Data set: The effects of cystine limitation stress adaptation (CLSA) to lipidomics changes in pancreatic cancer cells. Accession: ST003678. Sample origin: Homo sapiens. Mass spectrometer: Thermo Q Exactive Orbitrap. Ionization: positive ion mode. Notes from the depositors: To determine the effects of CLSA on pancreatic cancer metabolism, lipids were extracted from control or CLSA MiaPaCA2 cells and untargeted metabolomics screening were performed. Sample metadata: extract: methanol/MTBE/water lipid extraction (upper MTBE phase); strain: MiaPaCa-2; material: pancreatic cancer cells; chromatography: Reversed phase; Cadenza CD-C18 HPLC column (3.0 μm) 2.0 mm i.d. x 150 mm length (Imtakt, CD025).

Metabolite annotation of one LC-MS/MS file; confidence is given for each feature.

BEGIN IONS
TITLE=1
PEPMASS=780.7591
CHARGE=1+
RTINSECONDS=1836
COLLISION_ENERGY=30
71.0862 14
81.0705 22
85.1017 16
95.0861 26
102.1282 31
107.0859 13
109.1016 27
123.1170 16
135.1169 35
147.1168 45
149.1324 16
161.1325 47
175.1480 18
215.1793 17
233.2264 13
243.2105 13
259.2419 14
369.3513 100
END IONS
Composition C53H98NO2+; not identified further. Class: Steroids and steroid derivatives.
Assigned peaks: m/z 71.0862 C5H11+ | m/z 81.0705 C6H9+ | m/z 85.1017 C6H13+ | m/z 95.0861 C7H11+ | m/z 107.0859 C8H11+ | m/z 109.1016 C8H13+ | m/z 123.1170 C9H15+ | m/z 135.1169 C10H15+ | m/z 147.1168 C11H15+ | m/z 149.1324 C11H17+ | m/z 161.1325 C12H17+ | m/z 175.1480 C13H19+ | m/z 215.1793 C16H23+ | m/z 233.2264 C17H29+ | m/z 243.2105 C18H27+ | m/z 259.2419 C19H31+ | m/z 369.3513 C27H45+

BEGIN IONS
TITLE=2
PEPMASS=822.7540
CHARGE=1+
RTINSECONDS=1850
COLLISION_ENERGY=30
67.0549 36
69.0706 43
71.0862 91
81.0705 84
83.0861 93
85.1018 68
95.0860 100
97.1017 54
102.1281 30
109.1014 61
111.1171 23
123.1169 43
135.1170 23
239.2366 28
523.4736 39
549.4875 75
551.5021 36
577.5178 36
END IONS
Composition C51H100NO6+; not identified further. Class: Glycerolipids.
Assigned peaks: m/z 67.0549 C5H7+ | m/z 69.0706 C5H9+ | m/z 71.0862 C5H11+ | m/z 81.0705 C6H9+ | m/z 83.0861 C6H11+ | m/z 85.1018 C6H13+ | m/z 95.0860 C7H11+ | m/z 97.1017 C7H13+ | m/z 109.1014 C8H13+ | m/z 111.1171 C8H15+ | m/z 123.1169 C9H15+ | m/z 135.1170 C10H15+ | m/z 239.2366 C16H31O+ | m/z 523.4736 C33H63O4+ | m/z 549.4875 C35H65O4+ | m/z 551.5021 C35H67O4+ | m/z 577.5178 C37H69O4+

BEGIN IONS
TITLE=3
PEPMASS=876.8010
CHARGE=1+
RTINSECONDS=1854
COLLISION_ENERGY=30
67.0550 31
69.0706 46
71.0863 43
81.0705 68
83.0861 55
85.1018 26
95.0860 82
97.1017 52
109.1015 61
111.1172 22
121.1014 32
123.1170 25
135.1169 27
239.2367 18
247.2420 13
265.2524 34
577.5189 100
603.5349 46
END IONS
Level 3: TG 52:2 | C55H102O6 | [M+NH4]+.
Assigned peaks: m/z 67.0550 C5H7+ | m/z 69.0706 C5H9+ | m/z 71.0863 C5H11+ | m/z 81.0705 C6H9+ | m/z 83.0861 C6H11+ | m/z 85.1018 C6H13+ | m/z 95.0860 C7H11+ | m/z 97.1017 C7H13+ | m/z 109.1015 C8H13+ | m/z 111.1172 C8H15+ | m/z 121.1014 C9H13+ | m/z 123.1170 C9H15+ | m/z 135.1169 C10H15+ | m/z 239.2367 C16H31O+ | m/z 247.2420 C18H31+ | m/z 265.2524 C18H33O+ | m/z 577.5189 C37H69O4+ | m/z 603.5349 C39H71O4+

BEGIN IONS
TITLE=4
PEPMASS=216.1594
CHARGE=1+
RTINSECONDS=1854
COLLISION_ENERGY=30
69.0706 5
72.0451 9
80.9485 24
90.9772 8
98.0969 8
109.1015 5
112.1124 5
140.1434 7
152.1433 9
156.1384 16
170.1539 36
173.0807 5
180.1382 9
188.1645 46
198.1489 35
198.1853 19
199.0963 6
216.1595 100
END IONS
Ion C11H22NO3+, likely [M+H]+ of C11H21NO3; structure open.
Assigned peaks: m/z 69.0706 C5H9+ | m/z 72.0451 C3H6NO+ | m/z 98.0969 C6H12N+ | m/z 109.1015 C8H13+ | m/z 112.1124 C7H14N+ | m/z 140.1434 C9H18N+ | m/z 152.1433 C10H18N+ | m/z 156.1384 C9H18NO+ | m/z 170.1539 C10H20NO+ | m/z 180.1382 C11H18NO+ | m/z 188.1645 C10H22NO2+ | m/z 198.1489 C11H20NO2+ | m/z 216.1595 C11H22NO3+ (precursor)

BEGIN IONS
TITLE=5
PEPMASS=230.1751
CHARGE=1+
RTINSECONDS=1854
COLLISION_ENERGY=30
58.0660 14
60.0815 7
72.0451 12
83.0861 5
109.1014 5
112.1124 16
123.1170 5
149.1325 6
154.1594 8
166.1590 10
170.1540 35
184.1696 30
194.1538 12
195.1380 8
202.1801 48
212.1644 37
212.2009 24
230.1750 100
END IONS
Composition C12H24NO3+; not identified further.
Assigned peaks: m/z 58.0660 C3H8N+ | m/z 60.0815 C3H10N+ | m/z 72.0451 C3H6NO+ | m/z 83.0861 C6H11+ | m/z 109.1014 C8H13+ | m/z 112.1124 C7H14N+ | m/z 123.1170 C9H15+ | m/z 149.1325 C11H17+ | m/z 154.1594 C10H20N+ | m/z 166.1590 C11H20N+ | m/z 170.1540 C10H20NO+ | m/z 184.1696 C11H22NO+ | m/z 194.1538 C12H20NO+ | m/z 195.1380 C12H19O2+ | m/z 202.1801 C11H24NO2+ | m/z 212.1644 C12H22NO2+ | m/z 230.1750 C12H24NO3+ (precursor)

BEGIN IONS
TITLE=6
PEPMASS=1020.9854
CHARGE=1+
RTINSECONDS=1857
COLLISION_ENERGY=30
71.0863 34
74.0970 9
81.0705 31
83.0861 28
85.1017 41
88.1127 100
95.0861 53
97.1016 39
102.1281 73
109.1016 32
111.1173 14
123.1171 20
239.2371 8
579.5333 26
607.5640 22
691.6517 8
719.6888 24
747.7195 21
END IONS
Composition C65H130NO6+; not identified further.
Assigned peaks: m/z 71.0863 C5H11+ | m/z 81.0705 C6H9+ | m/z 83.0861 C6H11+ | m/z 85.1017 C6H13+ | m/z 95.0861 C7H11+ | m/z 97.1016 C7H13+ | m/z 109.1016 C8H13+ | m/z 111.1173 C8H15+ | m/z 123.1171 C9H15+ | m/z 239.2371 C16H31O+ | m/z 579.5333 C37H71O4+ | m/z 607.5640 C39H75O4+ | m/z 719.6888 C47H91O4+ | m/z 747.7195 C49H95O4+

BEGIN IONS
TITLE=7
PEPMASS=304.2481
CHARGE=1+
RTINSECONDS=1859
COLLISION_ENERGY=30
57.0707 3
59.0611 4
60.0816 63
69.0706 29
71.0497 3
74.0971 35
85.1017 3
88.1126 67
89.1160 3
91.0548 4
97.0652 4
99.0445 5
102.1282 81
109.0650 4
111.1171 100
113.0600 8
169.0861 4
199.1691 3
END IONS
Composition C16H34NO4+; not identified further.
Assigned peaks: m/z 69.0706 C5H9+ | m/z 91.0548 C7H7+ | m/z 97.0652 C6H9O+ | m/z 99.0445 C5H7O2+ | m/z 111.1171 C8H15+ | m/z 113.0600 C6H9O2+

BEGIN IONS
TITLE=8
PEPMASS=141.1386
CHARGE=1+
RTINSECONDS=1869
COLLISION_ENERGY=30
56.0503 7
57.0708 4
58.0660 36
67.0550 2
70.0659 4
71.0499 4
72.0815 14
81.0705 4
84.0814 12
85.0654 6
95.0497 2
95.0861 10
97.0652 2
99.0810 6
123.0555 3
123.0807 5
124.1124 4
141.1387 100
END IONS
Composition C8H17N2+; not identified further.
Assigned peaks: m/z 56.0503 C3H6N+ | m/z 57.0708 C4H9+ | m/z 58.0660 C3H8N+ | m/z 67.0550 C5H7+ | m/z 70.0659 C4H8N+ | m/z 72.0815 C4H10N+ | m/z 81.0705 C6H9+ | m/z 84.0814 C5H10N+ | m/z 95.0861 C7H11+ | m/z 124.1124 C8H14N+ | m/z 141.1387 C8H17N2+ (precursor)

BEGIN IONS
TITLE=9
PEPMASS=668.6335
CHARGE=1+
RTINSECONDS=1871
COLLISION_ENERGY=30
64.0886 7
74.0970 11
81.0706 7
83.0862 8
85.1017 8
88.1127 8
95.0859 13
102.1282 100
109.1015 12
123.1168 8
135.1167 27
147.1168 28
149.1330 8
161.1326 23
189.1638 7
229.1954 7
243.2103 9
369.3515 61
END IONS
Composition C45H82NO2+; not identified further. Class: Steroids and steroid derivatives.
Assigned peaks: m/z 81.0706 C6H9+ | m/z 83.0862 C6H11+ | m/z 85.1017 C6H13+ | m/z 95.0859 C7H11+ | m/z 109.1015 C8H13+ | m/z 123.1168 C9H15+ | m/z 135.1167 C10H15+ | m/z 147.1168 C11H15+ | m/z 149.1330 C11H17+ | m/z 161.1326 C12H17+ | m/z 189.1638 C14H21+ | m/z 229.1954 C17H25+ | m/z 243.2103 C18H27+ | m/z 369.3515 C27H45+

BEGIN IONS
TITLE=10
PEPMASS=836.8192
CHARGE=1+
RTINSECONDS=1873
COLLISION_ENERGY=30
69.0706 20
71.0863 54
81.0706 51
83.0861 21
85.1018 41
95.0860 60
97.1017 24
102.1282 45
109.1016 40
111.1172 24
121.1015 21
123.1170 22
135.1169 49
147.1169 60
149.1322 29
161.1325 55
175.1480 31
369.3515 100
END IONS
Composition C57H106NO2+; not identified further.
Assigned peaks: m/z 69.0706 C5H9+ | m/z 71.0863 C5H11+ | m/z 81.0706 C6H9+ | m/z 83.0861 C6H11+ | m/z 85.1018 C6H13+ | m/z 95.0860 C7H11+ | m/z 97.1017 C7H13+ | m/z 109.1016 C8H13+ | m/z 111.1172 C8H15+ | m/z 121.1015 C9H13+ | m/z 123.1170 C9H15+ | m/z 135.1169 C10H15+ | m/z 147.1169 C11H15+ | m/z 149.1322 C11H17+ | m/z 161.1325 C12H17+ | m/z 175.1480 C13H19+ | m/z 369.3515 C27H45+

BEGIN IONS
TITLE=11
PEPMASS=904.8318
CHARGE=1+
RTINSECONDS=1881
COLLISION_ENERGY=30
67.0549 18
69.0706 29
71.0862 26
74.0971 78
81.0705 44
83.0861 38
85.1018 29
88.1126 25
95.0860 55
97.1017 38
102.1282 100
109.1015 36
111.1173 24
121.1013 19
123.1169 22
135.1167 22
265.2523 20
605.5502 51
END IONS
Composition C57H110NO6+; not identified further. Class: Glycerolipids.
Assigned peaks: m/z 67.0549 C5H7+ | m/z 69.0706 C5H9+ | m/z 71.0862 C5H11+ | m/z 81.0705 C6H9+ | m/z 83.0861 C6H11+ | m/z 85.1018 C6H13+ | m/z 95.0860 C7H11+ | m/z 97.1017 C7H13+ | m/z 109.1015 C8H13+ | m/z 111.1173 C8H15+ | m/z 121.1013 C9H13+ | m/z 123.1169 C9H15+ | m/z 135.1167 C10H15+ | m/z 265.2523 C18H33O+ | m/z 605.5502 C39H73O4+

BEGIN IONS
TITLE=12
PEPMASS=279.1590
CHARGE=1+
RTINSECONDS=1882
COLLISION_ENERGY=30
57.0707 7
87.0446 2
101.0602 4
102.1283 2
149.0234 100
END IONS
Ion C16H23O4+, likely [M+H]+ of C16H22O4; structure open.
Assigned peaks: m/z 57.0707 C4H9+ | m/z 149.0234 C8H5O3+
Candidates for C16H22O4 [M+H]+, with the chance of each: Dibutyl phthalate, CCCCOC(=O)c1ccccc1C(=O)OCCCC 30% | Diisobutyl phthalate, CC(C)COC(=O)c1ccccc1C(=O)OCC(C)C 11% | not listed 59%

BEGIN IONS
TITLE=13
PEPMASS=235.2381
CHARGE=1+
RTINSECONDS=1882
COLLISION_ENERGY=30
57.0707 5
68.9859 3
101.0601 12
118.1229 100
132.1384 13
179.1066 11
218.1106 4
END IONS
Composition C12H31N2O2+; not identified further.
Assigned peaks: m/z 57.0707 C4H9+ | m/z 101.0601 C5H9O2+ | m/z 118.1229 C6H16NO+ | m/z 132.1384 C7H18NO+

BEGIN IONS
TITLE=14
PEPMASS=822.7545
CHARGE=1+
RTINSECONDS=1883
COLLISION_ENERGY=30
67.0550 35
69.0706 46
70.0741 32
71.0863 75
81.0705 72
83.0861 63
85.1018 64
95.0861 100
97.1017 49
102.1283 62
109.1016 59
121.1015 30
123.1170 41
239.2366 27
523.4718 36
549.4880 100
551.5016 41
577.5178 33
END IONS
Composition C51H100NO6+; not identified further. Class: Glycerolipids.
Assigned peaks: m/z 67.0550 C5H7+ | m/z 69.0706 C5H9+ | m/z 71.0863 C5H11+ | m/z 81.0705 C6H9+ | m/z 83.0861 C6H11+ | m/z 85.1018 C6H13+ | m/z 95.0861 C7H11+ | m/z 97.1017 C7H13+ | m/z 109.1016 C8H13+ | m/z 121.1015 C9H13+ | m/z 123.1170 C9H15+ | m/z 239.2366 C16H31O+ | m/z 523.4718 C33H63O4+ | m/z 549.4880 C35H65O4+ | m/z 551.5016 C35H67O4+ | m/z 577.5178 C37H69O4+

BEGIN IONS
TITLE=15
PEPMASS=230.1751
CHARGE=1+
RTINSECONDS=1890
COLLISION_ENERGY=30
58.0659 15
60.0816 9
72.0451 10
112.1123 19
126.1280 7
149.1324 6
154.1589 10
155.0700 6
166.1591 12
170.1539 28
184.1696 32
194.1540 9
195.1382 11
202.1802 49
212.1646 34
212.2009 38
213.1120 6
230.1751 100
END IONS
Composition C12H24NO3+; not identified further.
Assigned peaks: m/z 58.0659 C3H8N+ | m/z 60.0816 C3H10N+ | m/z 72.0451 C3H6NO+ | m/z 112.1123 C7H14N+ | m/z 126.1280 C8H16N+ | m/z 149.1324 C11H17+ | m/z 154.1589 C10H20N+ | m/z 166.1591 C11H20N+ | m/z 170.1539 C10H20NO+ | m/z 184.1696 C11H22NO+ | m/z 194.1540 C12H20NO+ | m/z 195.1382 C12H19O2+ | m/z 202.1802 C11H24NO2+ | m/z 212.1646 C12H22NO2+ | m/z 230.1751 C12H24NO3+ (precursor)

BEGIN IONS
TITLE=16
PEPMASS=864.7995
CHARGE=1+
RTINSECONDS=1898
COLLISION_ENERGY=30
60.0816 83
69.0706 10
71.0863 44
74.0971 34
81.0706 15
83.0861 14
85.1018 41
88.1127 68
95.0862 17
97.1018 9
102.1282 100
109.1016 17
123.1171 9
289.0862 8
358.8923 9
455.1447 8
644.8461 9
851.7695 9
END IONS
Composition C54H106NO6+; not identified further.
Assigned peaks: m/z 69.0706 C5H9+ | m/z 71.0863 C5H11+ | m/z 81.0706 C6H9+ | m/z 83.0861 C6H11+ | m/z 85.1018 C6H13+ | m/z 95.0862 C7H11+ | m/z 97.1018 C7H13+ | m/z 109.1016 C8H13+ | m/z 123.1171 C9H15+

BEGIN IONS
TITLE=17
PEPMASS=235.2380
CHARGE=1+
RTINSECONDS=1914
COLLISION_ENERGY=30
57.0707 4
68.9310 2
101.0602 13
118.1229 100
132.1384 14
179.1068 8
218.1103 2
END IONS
Composition C12H31N2O2+; not identified further.
Assigned peaks: m/z 57.0707 C4H9+ | m/z 101.0602 C5H9O2+ | m/z 118.1229 C6H16NO+ | m/z 132.1384 C7H18NO+

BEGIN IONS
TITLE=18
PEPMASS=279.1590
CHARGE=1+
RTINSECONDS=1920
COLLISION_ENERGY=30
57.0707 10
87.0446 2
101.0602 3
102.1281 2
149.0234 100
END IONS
Ion C16H23O4+, likely [M+H]+ of C16H22O4; structure open.
Assigned peaks: m/z 57.0707 C4H9+ | m/z 149.0234 C8H5O3+
Candidates for C16H22O4 [M+H]+, with the chance of each: Dibutyl phthalate, CCCCOC(=O)c1ccccc1C(=O)OCCCC 30% | Diisobutyl phthalate, CC(C)COC(=O)c1ccccc1C(=O)OCC(C)C 11% | not listed 59%

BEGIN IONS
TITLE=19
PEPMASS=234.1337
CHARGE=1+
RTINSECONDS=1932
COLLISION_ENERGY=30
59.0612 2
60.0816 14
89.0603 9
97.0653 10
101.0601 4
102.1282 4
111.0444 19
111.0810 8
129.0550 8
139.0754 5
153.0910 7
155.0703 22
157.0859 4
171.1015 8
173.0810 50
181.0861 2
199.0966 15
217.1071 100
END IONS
Composition C10H20NO5+; not identified further.
Assigned peaks: m/z 89.0603 C4H9O2+ | m/z 97.0653 C6H9O+ | m/z 111.0444 C6H7O2+ | m/z 111.0810 C7H11O+ | m/z 129.0550 C6H9O3+ | m/z 139.0754 C8H11O2+ | m/z 153.0910 C9H13O2+ | m/z 155.0703 C8H11O3+ | m/z 171.1015 C9H15O3+ | m/z 173.0810 C8H13O4+ | m/z 199.0966 C10H15O4+ | m/z 217.1071 C10H17O5+

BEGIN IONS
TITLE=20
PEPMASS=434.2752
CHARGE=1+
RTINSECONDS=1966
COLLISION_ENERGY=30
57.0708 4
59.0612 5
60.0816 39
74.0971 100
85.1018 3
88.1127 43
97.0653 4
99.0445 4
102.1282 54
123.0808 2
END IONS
Formula only (level 4): ion C21H40NO8+; adduct uncertain.
Assigned peaks: m/z 57.0708 C4H9+ | m/z 99.0445 C5H7O2+

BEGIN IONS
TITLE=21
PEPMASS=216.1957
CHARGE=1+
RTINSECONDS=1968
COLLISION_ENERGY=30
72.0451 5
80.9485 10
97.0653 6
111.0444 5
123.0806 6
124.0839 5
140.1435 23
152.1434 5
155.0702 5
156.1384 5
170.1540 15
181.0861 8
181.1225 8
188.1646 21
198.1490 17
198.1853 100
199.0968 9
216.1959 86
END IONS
Ion C12H26NO2+, likely [M+H]+ of C12H25NO2; structure open.
Assigned peaks: m/z 72.0451 C3H6NO+ | m/z 97.0653 C6H9O+ | m/z 140.1435 C9H18N+ | m/z 152.1434 C10H18N+ | m/z 156.1384 C9H18NO+ | m/z 170.1540 C10H20NO+ | m/z 188.1646 C10H22NO2+ | m/z 198.1853 C12H24NO+ | m/z 216.1959 C12H26NO2+ (precursor)
